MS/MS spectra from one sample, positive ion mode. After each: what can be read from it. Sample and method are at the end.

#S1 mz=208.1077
strong (>30%): 148.0754 [C9H10NO+ loss of CH4N2O] 149.0595 [C9H9O2+ loss of CH5N3] 190.0977 [C10H12N3O+ loss of H2O] 208.1086 [C10H14N3O2+ precursor]
medium (5-30%): 84.9597 107.0490 [C7H7O+] 120.0805 [C8H10N+ loss of C2H4N2O2] 136.0753 [C8H10NO+ loss of C2H4N2O] 143.9968 145.0758 [C9H9N2+ loss of CH5NO2] 149.1075 [C9H13N2+ loss of CHNO2] 173.0699 [C10H9N2O+ loss of H2O + NH3] 193.0734
weak (<5%): 129.0544 162.0550 166.0858
What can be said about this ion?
C10H14N3O2+; most likely C10H13N3O2 as [M+H]+. No structure assigned. Estimated probability 0.79. It comes off at 55 s.

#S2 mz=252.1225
strong (>30%): 132.0805 [C9H10N+] 206.1171 [C12H16NO2+ loss of CH2O2]
medium (5-30%): 174.0910 [C11H12NO+ loss of C2H6O3] 178.0859 [C10H12NO2+ loss of C3H6O2] 252.1224 [C13H18NO4+ precursor]
Annotation?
C13H18NO4+; most likely C13H17NO4 as [M+H]+. No structure assigned. Likely class: Carboxylic acids and derivatives. Estimated probability 0.98. It comes off at 80 s.
Possible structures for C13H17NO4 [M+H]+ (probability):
- 2-[(2-ethoxy-2-oxoethyl)amino]-3-phenylpropanoic acid, CCOC(=O)CNC(Cc1ccccc1)C(=O)O: 19%
- 2-[(2-ethoxyacetyl)amino]-3-phenylpropanoic acid, CCOCC(=O)NC(Cc1ccccc1)C(=O)O: 13%
- something else: 68%

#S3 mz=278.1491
strong (>30%): 112.0867 [C5H10N3+] 148.0754 [C9H10NO+] 242.1283 [C14H16N3O+ loss of 2 H2O] 260.1387 [C14H18N3O2+ loss of H2O] 278.1491 [C14H20N3O3+ precursor]
medium (5-30%): 104.0493 [C7H6N+] 130.0973 [C5H12N3O+] 173.0707 [C10H9N2O+]
weak (<5%): 120.0805 [C8H10N+] 124.0753 [C7H10NO+] 149.0591 152.0698
Best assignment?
C14H20N3O3+; most likely C14H19N3O3 as [M+H]+. No structure assigned. Estimated probability 0.79. It comes off at 91 s.

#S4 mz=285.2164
strong (>30%): 86.0963 [C5H12N+] 103.1228 [C5H15N2+] 155.1064 [C9H15O2+] 267.2060 [C15H27N2O2+ loss of H2O] 285.2164 [C15H29N2O3+ precursor]
medium (5-30%): 109.1010 [C8H13+] 137.0958 [C9H13O+] 250.1798 [C15H24NO2+ loss of H2O + NH3]
weak (<5%): 173.1282 182.1173 183.1014 239.2116 [C14H27N2O+ loss of CH2O2]
What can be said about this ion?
C15H29N2O3+; most likely C15H28N2O3 as [M+H]+. No structure assigned. Likely class: Carboxylic acids and derivatives. Estimated probability 0.86. It comes off at 92 s.

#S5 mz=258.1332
strong (>30%): 76.0394 [C2H6NO2+] 109.1010 [C8H13+] 137.0958 [C9H13O+] 155.1064 [C9H15O2+] 194.1172 [C11H16NO2+ loss of CH2O2 + H2O] 212.1277 [C11H18NO3+ loss of CH2O2] 222.1122 [C12H16NO3+ loss of 2 H2O] 240.1226 [C12H18NO4+ loss of H2O]
medium (5-30%): 125.0149 166.1224 [C10H16NO+ loss of C2H4O4] 183.1012 [C10H15O3+ loss of C2H5NO2] 258.1317 [C12H20NO5+ precursor]
weak (<5%): 123.1167
Identity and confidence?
C12H20NO5+; most likely C12H19NO5 as [M+H]+. No structure assigned. Likely class: Carboxylic acids and derivatives. Estimated probability 0.99. It comes off at 105 s.

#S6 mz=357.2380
strong (>30%): 158.1173 [C8H16NO2+] 357.2380 [C18H33N2O5+ precursor]
medium (5-30%): 84.0807 [C5H10N+] 86.0964 [C5H12N+] 109.1010 [C8H13+] 137.0957 [C9H13O+] 155.1064 [C9H15O2+] 175.1438 [C8H19N2O2+] 254.1745 [C14H24NO3+] 339.2272 [C18H31N2O4+ loss of H2O]
weak (<5%): 86.0601 88.0754 98.0963 [C6H12N+] 110.0711 115.0865 157.1334 169.0607 208.1698 [C13H22NO+] 236.1640 [C14H22NO2+] 265.1906 [C15H25N2O2+ loss of C3H8O3] 283.2005 [C15H27N2O3+ loss of C3H6O2] 321.2164
Best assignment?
C18H33N2O5+; most likely C18H32N2O5 as [M+H]+. No structure assigned. Likely class: Carboxylic acids and derivatives. Estimated probability 0.88. It comes off at 105 s.

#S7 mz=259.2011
strong (>30%): 118.0497 [C4H8NO3+] 259.2011 [C13H27N2O3+ precursor]
medium (5-30%): 81.0699 [C6H9+] 137.1323 [C10H17+] 180.1379 [C11H18NO+ loss of C2H9NO2] 242.1746 [C13H24NO3+ loss of NH3]
weak (<5%): 76.0395 [C2H6NO2+] 88.0393 95.0854 [C7H11+] 106.0498 [C3H8NO3+] 109.1010 [C8H13+] 110.1043 123.1168 [C9H15+] 136.0605 138.0993 154.1589 [C10H20N+] 156.1100 171.1853 [C10H23N2+ loss of C3H4O3] 195.1207 213.1312 223.1157 241.1264
Best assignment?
The ion is best explained as C13H27N2O3+. It comes off at 106 s.

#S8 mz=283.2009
strong (>30%): 161.1323 [C12H17+] 283.2008 [C15H27N2O3+ precursor]
medium (5-30%): 81.0699 [C6H9+] 86.0964 [C5H12N+] 105.0698 [C8H9+] 118.0497 [C4H8NO3+] 119.0853 [C9H11+] 133.1009 [C10H13+] 144.0652 [C6H10NO3+] 159.1168 [C12H15+] 204.1380 [C13H18NO+ loss of C2H9NO2] 221.1644 [C13H21N2O+ loss of C2H6O2] 266.1745 [C15H24NO3+ loss of NH3]
weak (<5%): 79.0542 [C6H7+] 91.0541 [C7H7+] 100.0392 [C4H6NO2+] 132.1018 [C6H14NO2+] 147.1165 [C11H15+] 197.1282 [C10H17N2O2+ loss of C5H10O] 243.1337 265.1907 [C15H25N2O2+ loss of H2O] 271.0948
What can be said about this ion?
C15H27N2O3+; most likely C15H26N2O3 as [M+H]+. No structure assigned. Estimated probability 0.80. It comes off at 110 s.

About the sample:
Organism: Homo sapiens
Instrument: Q Exactive
Clinical group: no disease reported
Method: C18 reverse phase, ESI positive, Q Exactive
Extract: methanol-water (1:1)
Material: tooth powder
Project: phase2 1000 teeth
Keywords: Teeth, Stains
